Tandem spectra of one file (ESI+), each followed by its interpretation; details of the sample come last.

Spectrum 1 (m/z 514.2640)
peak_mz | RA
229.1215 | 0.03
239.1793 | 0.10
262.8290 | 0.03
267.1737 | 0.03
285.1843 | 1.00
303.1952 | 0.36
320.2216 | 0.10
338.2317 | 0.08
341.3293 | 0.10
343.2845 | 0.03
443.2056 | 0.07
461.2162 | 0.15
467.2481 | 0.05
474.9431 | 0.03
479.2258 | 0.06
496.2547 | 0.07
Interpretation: The ion is C25H40NO10+. Class: Organooxygen compounds. Estimated probability 1.00. Retention time: 5.8 min.
Peak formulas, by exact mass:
239.1793 = C18H23+
285.1843 = C19H25O2+
303.1952 = C19H27O3+
320.2216 = C19H30NO3+
338.2317 = C19H32NO4+
443.2056 = C25H31O7+ loss of H9NO3
461.2162 = C25H33O8+ loss of 2 H2O + NH3
479.2258 = C25H35O9+ loss of H2O + NH3
496.2547 = C25H38NO9+ loss of H2O

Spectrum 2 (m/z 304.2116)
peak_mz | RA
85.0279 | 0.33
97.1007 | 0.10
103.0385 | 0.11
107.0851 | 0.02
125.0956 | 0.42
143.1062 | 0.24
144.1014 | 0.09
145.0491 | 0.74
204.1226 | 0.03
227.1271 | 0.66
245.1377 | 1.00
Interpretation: The ion is C15H30NO5+. Estimated probability 0.98. Retention time: 5.8 min.
Peak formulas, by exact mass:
85.0279 = C4H5O2+
97.1007 = C7H13+
103.0385 = C4H7O3+
125.0956 = C8H13O+
143.1062 = C8H15O2+
144.1014 = C7H14NO2+
145.0491 = C6H9O4+
227.1271 = C12H19O4+ loss of C3H11NO
245.1377 = C12H21O5+ loss of C3H9N

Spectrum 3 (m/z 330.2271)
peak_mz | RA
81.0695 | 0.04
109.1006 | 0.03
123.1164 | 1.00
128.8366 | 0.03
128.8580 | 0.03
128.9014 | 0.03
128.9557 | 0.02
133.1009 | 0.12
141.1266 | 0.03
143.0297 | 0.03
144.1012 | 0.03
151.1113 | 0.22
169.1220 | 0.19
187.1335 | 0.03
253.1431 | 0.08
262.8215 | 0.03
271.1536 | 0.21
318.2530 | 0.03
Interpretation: The ion is C17H32NO5+. Estimated probability 0.99. Retention time: 5.9 min.
Peak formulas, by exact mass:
81.0695 = C6H9+
123.1164 = C9H15+
133.1009 = C10H13+
151.1113 = C10H15O+
169.1220 = C10H17O2+
253.1431 = C14H21O4+ loss of C3H11NO
271.1536 = C14H23O5+ loss of C3H9N

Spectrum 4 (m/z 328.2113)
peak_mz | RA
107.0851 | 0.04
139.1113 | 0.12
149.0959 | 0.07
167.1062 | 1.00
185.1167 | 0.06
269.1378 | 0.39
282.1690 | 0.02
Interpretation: The ion is C17H30NO5+. Estimated probability 0.99. Retention time: 5.9 min.
Peak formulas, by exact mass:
139.1113 = C9H15O+
149.0959 = C10H13O+
167.1062 = C10H15O2+
185.1167 = C10H17O3+
269.1378 = C14H21O5+ loss of C3H9N

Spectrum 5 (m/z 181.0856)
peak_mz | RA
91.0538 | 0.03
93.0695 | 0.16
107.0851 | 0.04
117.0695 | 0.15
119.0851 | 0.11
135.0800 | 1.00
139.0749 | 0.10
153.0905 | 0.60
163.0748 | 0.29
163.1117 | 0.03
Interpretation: Likely formula C10H12O3 ([M+H]+, ion C10H13O3+). Estimated probability 0.89. Retention time: 6.2 min.
Peak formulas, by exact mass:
93.0695 = C7H9+ loss of C3H4O3
117.0695 = C9H9+ loss of CH2O2 + H2O
119.0851 = C9H11+ loss of CH2O3
135.0800 = C9H11O+ loss of CH2O2
139.0749 = C8H11O2+ loss of C2H2O
153.0905 = C9H13O2+ loss of CO
163.0748 = C10H11O2+ loss of H2O

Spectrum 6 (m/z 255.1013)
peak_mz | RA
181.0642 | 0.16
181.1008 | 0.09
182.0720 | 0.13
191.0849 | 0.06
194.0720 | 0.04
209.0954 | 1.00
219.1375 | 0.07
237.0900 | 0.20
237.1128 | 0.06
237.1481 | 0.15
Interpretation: Likely formula C16H14O3 ([M+H]+, ion C16H15O3+). Estimated probability 0.72. Retention time: 6.2 min.
Peak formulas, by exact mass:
181.0642 = C13H9O+ loss of C3H6O2
181.1008 = C14H13+ loss of C2H2O3
182.0720 = C13H10O+•
191.0849 = C15H11+ loss of CH2O2 + H2O
209.0954 = C15H13O+ loss of CH2O2
237.0900 = C16H13O2+ loss of H2O

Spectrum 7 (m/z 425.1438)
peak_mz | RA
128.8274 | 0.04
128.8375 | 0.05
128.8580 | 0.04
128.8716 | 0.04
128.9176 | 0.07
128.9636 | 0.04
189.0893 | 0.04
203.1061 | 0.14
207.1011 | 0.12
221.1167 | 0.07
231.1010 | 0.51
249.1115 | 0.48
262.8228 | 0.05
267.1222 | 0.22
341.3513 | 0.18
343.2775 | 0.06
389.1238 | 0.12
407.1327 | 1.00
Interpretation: The ion is C20H25O10+. Estimated probability 1.00. Retention time: 6.3 min.
Peak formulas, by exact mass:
203.1061 = C13H15O2+
207.1011 = C12H15O3+
221.1167 = C13H17O3+
231.1010 = C14H15O3+
249.1115 = C14H17O4+
267.1222 = C14H19O5+
407.1327 = C20H23O9+ loss of H2O

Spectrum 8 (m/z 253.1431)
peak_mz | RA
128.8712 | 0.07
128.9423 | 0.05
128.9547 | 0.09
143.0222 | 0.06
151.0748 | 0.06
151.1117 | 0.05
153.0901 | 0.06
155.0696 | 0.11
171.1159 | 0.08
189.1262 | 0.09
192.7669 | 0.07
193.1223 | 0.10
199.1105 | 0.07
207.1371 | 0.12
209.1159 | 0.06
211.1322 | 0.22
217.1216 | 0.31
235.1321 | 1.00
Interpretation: Likely formula C14H20O4 ([M+H]+, ion C14H21O4+). Estimated probability 0.95. Retention time: 6.4 min.
Peak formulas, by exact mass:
151.0748 = C9H11O2+
151.1117 = C10H15O+
153.0901 = C9H13O2+
155.0696 = C8H11O3+ loss of C6H10O
171.1159 = C13H15+ loss of CH6O4
189.1262 = C13H17O+ loss of CH2O2 + H2O
193.1223 = C12H17O2+ loss of C2H4O2
199.1105 = C14H15O+ loss of 3 H2O
207.1371 = C13H19O2+ loss of CH2O2
209.1159 = C12H17O3+ loss of C2H4O
211.1322 = C12H19O3+ loss of C2H2O
217.1216 = C14H17O2+ loss of 2 H2O
235.1321 = C14H19O3+ loss of H2O

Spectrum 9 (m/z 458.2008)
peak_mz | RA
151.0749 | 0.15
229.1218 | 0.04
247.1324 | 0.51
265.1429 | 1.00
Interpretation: Likely formula C21H28O10 ([M+NH4]+, ion C21H32NO10+). Class: Organooxygen compounds. Estimated probability 0.98. Retention time: 6.7 min.
Peak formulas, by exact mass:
151.0749 = C9H11O2+
247.1324 = C15H19O3+
265.1429 = C15H21O4+
Candidates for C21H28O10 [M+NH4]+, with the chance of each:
gamma-CEHC glucuronide, Cc1c(OC2OC(C(=O)O)C(O)C(O)C2O)cc2c(c1C)OC(C)(CCC(=O)O)CC2 (0.20)
not listed (0.80)

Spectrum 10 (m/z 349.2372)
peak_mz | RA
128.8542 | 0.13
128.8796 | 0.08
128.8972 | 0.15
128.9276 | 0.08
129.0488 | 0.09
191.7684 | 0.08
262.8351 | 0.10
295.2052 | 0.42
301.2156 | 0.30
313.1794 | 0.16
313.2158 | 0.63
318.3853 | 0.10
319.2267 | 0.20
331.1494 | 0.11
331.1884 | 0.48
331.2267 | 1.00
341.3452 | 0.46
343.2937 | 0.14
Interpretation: Likely formula C21H32O4 ([M+H]+, ion C21H33O4+). Class: Steroids and steroid derivatives. Estimated probability 0.91. Retention time: 6.8 min.
Peak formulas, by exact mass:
295.2052 = C21H27O+ loss of 3 H2O
301.2156 = C20H29O2+ loss of CH4O2
313.2158 = C21H29O2+ loss of 2 H2O
319.2267 = C20H31O3+ loss of CH2O
331.2267 = C21H31O3+ loss of H2O
Candidates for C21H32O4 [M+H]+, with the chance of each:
Alfadolone, CC12CC(=O)C3C(CCC4CC(O)CCC43C)C1CCC2C(=O)CO (0.32)
CC(=O)C1(O)CCC2C3CCC4CC(O)CCC4(C)C3C(=O)CC21C (0.22)
3,17,20-trihydroxy-pregn-5-en-11-one, CC(O)C1(O)CCC2C3CC=C4CC(O)CCC4(C)C3C(=O)CC21C (0.07)
not listed (0.39)

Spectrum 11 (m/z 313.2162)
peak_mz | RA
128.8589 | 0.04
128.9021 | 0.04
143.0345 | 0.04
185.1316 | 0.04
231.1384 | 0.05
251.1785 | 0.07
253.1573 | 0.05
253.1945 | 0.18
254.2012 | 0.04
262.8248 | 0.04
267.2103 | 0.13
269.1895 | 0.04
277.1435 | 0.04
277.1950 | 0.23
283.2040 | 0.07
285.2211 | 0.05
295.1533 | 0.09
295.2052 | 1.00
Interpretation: The ion is C21H29O2+. Estimated probability 1.00. Retention time: 6.8 min.
Peak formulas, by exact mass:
185.1316 = C14H17+
231.1384 = C15H19O2+ loss of C6H10
251.1785 = C19H23+ loss of C2H6O2
253.1573 = C18H21O+ loss of C3H8O
253.1945 = C19H25+ loss of C2H4O2
267.2103 = C20H27+ loss of CH2O2
269.1895 = C19H25O+ loss of C2H4O
277.1950 = C21H25+ loss of 2 H2O
283.2040 = C20H27O+ loss of CH2O
285.2211 = C20H29O+ loss of CO
295.2052 = C21H27O+ loss of H2O

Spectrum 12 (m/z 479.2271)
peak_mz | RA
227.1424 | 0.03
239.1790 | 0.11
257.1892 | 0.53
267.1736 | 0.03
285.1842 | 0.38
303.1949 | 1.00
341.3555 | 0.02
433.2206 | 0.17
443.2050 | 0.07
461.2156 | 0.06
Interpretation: The ion is C25H35O9+. Estimated probability 0.99. Retention time: 6.9 min.
Peak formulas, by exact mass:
239.1790 = C18H23+
257.1892 = C18H25O+
285.1842 = C19H25O2+
303.1949 = C19H27O3+
433.2206 = C24H33O7+ loss of CH2O2
443.2050 = C25H31O7+ loss of 2 H2O
461.2156 = C25H33O8+ loss of H2O

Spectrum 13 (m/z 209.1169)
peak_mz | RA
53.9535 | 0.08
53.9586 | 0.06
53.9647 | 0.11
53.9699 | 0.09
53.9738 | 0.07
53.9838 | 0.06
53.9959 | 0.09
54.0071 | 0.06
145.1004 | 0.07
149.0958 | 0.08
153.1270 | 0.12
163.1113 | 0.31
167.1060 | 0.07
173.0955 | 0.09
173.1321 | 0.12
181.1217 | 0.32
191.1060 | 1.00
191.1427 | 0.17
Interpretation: The ion is C12H17O3+. Estimated probability 1.00. Retention time: 7.0 min.
Peak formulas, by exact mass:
145.1004 = C11H13+ loss of CH2O2 + H2O
149.0958 = C10H13O+ loss of C2H4O2
153.1270 = C10H17O+ loss of C2O2
163.1113 = C11H15O+ loss of CH2O2
167.1060 = C10H15O2+ loss of C2H2O
173.0955 = C12H13O+ loss of 2 H2O
181.1217 = C11H17O2+ loss of CO
191.1060 = C12H15O2+ loss of H2O

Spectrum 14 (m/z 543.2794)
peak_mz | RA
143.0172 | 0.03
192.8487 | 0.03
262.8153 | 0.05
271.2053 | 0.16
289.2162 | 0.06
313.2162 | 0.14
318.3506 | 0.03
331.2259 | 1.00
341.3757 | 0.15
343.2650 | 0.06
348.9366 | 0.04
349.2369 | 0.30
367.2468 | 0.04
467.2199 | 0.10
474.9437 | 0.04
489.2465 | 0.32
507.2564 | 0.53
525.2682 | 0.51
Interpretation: The ion is C27H43O11+. Estimated probability 0.99. Retention time: 7.0 min.
Peak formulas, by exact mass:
271.2053 = C19H27O+
289.2162 = C19H29O2+
313.2162 = C21H29O2+
331.2259 = C21H31O3+
349.2369 = C21H33O4+
367.2468 = C21H35O5+
489.2465 = C27H37O8+ loss of 3 H2O
507.2564 = C27H39O9+ loss of 2 H2O
525.2682 = C27H41O10+ loss of H2O
Candidates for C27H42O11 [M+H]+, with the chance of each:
Cortolone-3-glucuronide, CC12CC(OC3OC(C(=O)O)C(O)C(O)C3O)CCC1CCC1C2C(=O)CC2(C)C1CCC2(O)C(O)CO (0.28)
CC12CCC(OC3OC(C(=O)O)C(O)C(O)C3O)CC1CCC1C2C(=O)CC2(C)C1CCC2(O)C(O)CO (0.17)
not listed (0.55)

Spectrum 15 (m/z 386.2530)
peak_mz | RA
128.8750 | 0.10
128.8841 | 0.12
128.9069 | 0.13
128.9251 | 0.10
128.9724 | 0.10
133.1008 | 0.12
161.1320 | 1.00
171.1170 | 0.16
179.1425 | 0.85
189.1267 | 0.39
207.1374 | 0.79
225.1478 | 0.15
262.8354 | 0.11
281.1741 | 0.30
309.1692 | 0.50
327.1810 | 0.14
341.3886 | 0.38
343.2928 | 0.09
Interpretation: The ion is C20H36NO6+. Estimated probability 0.99. Retention time: 7.1 min.
Peak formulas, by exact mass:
133.1008 = C10H13+
161.1320 = C12H17+
171.1170 = C13H15+
179.1425 = C12H19O+
189.1267 = C13H17O+
207.1374 = C13H19O2+
225.1478 = C13H21O3+
281.1741 = C16H25O4+
309.1692 = C17H25O5+ loss of C3H11NO

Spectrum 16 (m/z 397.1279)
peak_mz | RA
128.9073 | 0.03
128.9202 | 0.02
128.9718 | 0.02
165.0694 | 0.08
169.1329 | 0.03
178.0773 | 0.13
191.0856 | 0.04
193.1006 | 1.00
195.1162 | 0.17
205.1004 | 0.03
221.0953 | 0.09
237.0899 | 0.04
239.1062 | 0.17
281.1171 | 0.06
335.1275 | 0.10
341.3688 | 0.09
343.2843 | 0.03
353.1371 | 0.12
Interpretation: The ion is best explained as C22H21O7+. Retention time: 7.3 min.
Peak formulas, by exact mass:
165.0694 = C13H9+
178.0773 = C14H10+•
193.1006 = C15H13+
195.1162 = C15H15+
221.0953 = C16H13O+
239.1062 = C16H15O2+
281.1171 = C18H17O3+
335.1275 = C21H19O4+ loss of CH2O3
353.1371 = C21H21O5+ loss of CO2

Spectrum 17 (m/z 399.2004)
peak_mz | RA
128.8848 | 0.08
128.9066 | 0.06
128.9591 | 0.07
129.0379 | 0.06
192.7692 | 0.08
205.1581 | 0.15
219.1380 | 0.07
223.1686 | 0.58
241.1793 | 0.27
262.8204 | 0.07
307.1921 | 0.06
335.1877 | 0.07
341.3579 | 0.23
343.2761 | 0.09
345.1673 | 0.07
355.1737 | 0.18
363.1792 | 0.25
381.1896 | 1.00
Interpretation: The ion is C20H31O8+. Estimated probability 0.93. Retention time: 7.3 min.
Peak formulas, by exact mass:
205.1581 = C14H21O+
219.1380 = C14H19O2+
223.1686 = C14H23O2+
241.1793 = C14H25O3+
355.1737 = C18H27O7+ loss of C2H4O
363.1792 = C20H27O6+ loss of 2 H2O
381.1896 = C20H29O7+ loss of H2O

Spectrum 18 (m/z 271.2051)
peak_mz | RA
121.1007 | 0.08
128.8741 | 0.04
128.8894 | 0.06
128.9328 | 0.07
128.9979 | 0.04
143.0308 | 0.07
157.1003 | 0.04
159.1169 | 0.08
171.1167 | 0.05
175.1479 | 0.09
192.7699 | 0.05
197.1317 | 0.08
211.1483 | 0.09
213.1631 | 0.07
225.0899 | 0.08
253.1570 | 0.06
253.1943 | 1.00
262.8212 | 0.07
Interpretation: The ion is C19H27O+. Estimated probability 1.00. Retention time: 7.5 min.
Peak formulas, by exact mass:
121.1007 = C9H13+
157.1003 = C12H13+
159.1169 = C12H15+
171.1167 = C13H15+
175.1479 = C13H19+ loss of C6H8O
197.1317 = C15H17+ loss of C4H10O
211.1483 = C16H19+ loss of C3H8O
213.1631 = C16H21+ loss of C3H6O
253.1943 = C19H25+ loss of H2O
Candidates, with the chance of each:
Dehydroepiandrosterone, CC12CCC3C(CC=C4CC(O)CCC43C)C1CCC2=O as [M+H-H2O]+ (0.06)
Androsta-3,5-dien-17-one, CC12CCC3C(CC=C4C=CCCC43C)C1CCC2=O as [M+H]+ (0.04)
not listed (0.90)

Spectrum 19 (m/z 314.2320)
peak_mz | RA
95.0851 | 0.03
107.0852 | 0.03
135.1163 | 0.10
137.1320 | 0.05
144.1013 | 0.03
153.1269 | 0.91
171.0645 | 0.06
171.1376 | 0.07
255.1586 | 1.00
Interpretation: The ion is C17H32NO4+. Estimated probability 1.00. Retention time: 7.7 min.
Peak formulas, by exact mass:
135.1163 = C10H15+
137.1320 = C10H17+
153.1269 = C10H17O+
171.0645 = C8H11O4+
171.1376 = C10H19O2+
255.1586 = C14H23O4+ loss of C3H9N

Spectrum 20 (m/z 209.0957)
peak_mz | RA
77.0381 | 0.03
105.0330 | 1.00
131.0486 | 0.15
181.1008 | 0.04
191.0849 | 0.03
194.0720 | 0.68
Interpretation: The ion is C15H13O+. Estimated probability 1.00. Retention time: 7.8 min.
Peak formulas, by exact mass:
105.0330 = C7H5O+
131.0486 = C9H7O+ loss of C6H6
181.1008 = C14H13+ loss of CO
194.0720 = C14H10O+•
Candidates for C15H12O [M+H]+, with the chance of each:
Chalcone, O=C(C=Cc1ccccc1)c1ccccc1 (0.10)
not listed (0.90)

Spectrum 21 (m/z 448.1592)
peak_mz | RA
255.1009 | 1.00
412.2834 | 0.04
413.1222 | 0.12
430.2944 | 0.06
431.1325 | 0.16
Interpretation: Likely formula C22H22O9 ([M+NH4]+, ion C22H26NO9+). Estimated probability 0.92. Retention time: 7.8 min.
Peak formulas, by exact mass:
255.1009 = C16H15O3+
413.1222 = C22H21O8+ loss of H2O + NH3
431.1325 = C22H23O9+ loss of NH3
Candidates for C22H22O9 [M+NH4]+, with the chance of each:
Ketoprofen glucuronide, CC(C(=O)OC1OC(C(=O)O)C(O)C(O)C1O)c1cccc(C(=O)c2ccccc2)c1 (0.46)
COc1ccc(C(=O)C=Cc2ccc(OC3OC(C(=O)O)C(O)C(O)C3O)cc2)cc1 (0.05)
COc1ccc(C(=O)C=Cc2cccc(OC3OC(C(=O)O)C(O)C(O)C3O)c2)cc1 (0.05)
not listed (0.44)

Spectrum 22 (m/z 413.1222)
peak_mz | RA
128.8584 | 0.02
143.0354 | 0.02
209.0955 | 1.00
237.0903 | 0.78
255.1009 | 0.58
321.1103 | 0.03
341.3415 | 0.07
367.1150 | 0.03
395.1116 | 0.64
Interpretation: The ion is C22H21O8+. Class: Benzene and substituted derivatives. Estimated probability 0.96. Retention time: 8.0 min.
Peak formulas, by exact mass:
209.0955 = C15H13O+
237.0903 = C16H13O2+
255.1009 = C16H15O3+
395.1116 = C22H19O7+ loss of H2O

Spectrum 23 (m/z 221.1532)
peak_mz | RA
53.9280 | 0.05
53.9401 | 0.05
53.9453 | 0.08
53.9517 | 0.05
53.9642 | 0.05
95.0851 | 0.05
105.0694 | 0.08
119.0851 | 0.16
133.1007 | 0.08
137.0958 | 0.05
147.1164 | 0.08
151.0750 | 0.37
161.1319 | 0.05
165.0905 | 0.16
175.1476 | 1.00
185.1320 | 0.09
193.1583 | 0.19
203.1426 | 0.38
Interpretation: The ion is C14H21O2+. Estimated probability 0.99. Retention time: 8.0 min.
Peak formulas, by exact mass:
95.0851 = C7H11+
105.0694 = C8H9+
119.0851 = C9H11+
133.1007 = C10H13+ loss of C4H8O2
137.0958 = C9H13O+ loss of C5H8O
147.1164 = C11H15+ loss of C3H6O2
151.0750 = C9H11O2+ loss of C5H10
161.1319 = C12H17+ loss of C2H4O2
165.0905 = C10H13O2+ loss of C4H8
175.1476 = C13H19+ loss of CH2O2
185.1320 = C14H17+ loss of 2 H2O
193.1583 = C13H21O+ loss of CO
203.1426 = C14H19O+ loss of H2O

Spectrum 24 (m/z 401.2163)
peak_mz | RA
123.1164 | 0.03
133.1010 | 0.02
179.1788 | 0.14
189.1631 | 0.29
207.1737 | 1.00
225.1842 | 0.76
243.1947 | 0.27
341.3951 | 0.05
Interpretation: Tentative composition C20H33O8+. Estimated probability 0.69. Retention time: 8.1 min.
Peak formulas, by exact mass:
179.1788 = C13H23+
189.1631 = C14H21+
207.1737 = C14H23O+
225.1842 = C14H25O2+
243.1947 = C14H27O3+

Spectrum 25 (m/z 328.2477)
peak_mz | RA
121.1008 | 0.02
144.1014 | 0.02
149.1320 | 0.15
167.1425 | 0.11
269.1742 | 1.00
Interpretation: The ion is C18H34NO4+. Class: Fatty Acyls. Estimated probability 1.00. Retention time: 8.6 min.
Peak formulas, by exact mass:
149.1320 = C11H17+
167.1425 = C11H19O+
269.1742 = C15H25O4+ loss of C3H9N

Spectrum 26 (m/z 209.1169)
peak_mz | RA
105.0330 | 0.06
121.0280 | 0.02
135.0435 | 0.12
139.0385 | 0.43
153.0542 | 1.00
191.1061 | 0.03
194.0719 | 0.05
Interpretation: The ion is C12H17O3+. Estimated probability 1.00. Retention time: 8.6 min.
Peak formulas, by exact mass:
105.0330 = C7H5O+
135.0435 = C8H7O2+ loss of C4H10O
139.0385 = C7H7O3+ loss of C5H10
153.0542 = C8H9O3+ loss of C4H8

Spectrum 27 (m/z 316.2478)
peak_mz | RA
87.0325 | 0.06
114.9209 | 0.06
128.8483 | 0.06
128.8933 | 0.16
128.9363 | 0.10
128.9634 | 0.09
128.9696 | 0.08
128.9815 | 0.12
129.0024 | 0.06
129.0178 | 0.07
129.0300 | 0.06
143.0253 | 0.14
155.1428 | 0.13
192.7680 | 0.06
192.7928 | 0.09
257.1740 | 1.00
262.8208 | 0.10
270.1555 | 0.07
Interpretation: The ion is C17H34NO4+. Estimated probability 0.97. Retention time: 8.7 min.
Peak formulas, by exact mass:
129.0178 = C5H5O4+
155.1428 = C10H19O+
257.1740 = C14H25O4+ loss of C3H9N

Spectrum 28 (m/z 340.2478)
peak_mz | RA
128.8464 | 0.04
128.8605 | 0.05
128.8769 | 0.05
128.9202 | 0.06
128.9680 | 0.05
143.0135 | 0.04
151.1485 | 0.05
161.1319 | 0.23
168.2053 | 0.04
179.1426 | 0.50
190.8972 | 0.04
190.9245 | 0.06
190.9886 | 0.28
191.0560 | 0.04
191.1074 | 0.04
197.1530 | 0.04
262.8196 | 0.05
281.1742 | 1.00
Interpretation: The ion is C19H34NO4+. Class: Fatty Acyls. Estimated probability 0.99. Retention time: 8.7 min.
Peak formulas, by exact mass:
151.1485 = C11H19+
161.1319 = C12H17+
179.1426 = C12H19O+
197.1530 = C12H21O2+
281.1742 = C16H25O4+ loss of C3H9N

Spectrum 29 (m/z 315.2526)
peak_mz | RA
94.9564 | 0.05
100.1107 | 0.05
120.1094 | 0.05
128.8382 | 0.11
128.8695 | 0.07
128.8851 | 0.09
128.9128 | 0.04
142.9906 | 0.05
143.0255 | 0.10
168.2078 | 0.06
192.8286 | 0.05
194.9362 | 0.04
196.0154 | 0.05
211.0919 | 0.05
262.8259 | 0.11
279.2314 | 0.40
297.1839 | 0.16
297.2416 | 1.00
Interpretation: Likely formula C18H34O4 ([M+H]+, ion C18H35O4+). Estimated probability 0.96. Retention time: 9.1 min.
Peak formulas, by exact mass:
279.2314 = C18H31O2+ loss of 2 H2O
297.2416 = C18H33O3+ loss of H2O

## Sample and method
Species: Homo sapiens
Acquired on: LTQ Orbitrap
This injection: method: positive ionization, DDA, LTQ Orbitrap; material: urine; treatment: bilberry (Vaccinium myrtillus) supplement; time: 24 h
Project: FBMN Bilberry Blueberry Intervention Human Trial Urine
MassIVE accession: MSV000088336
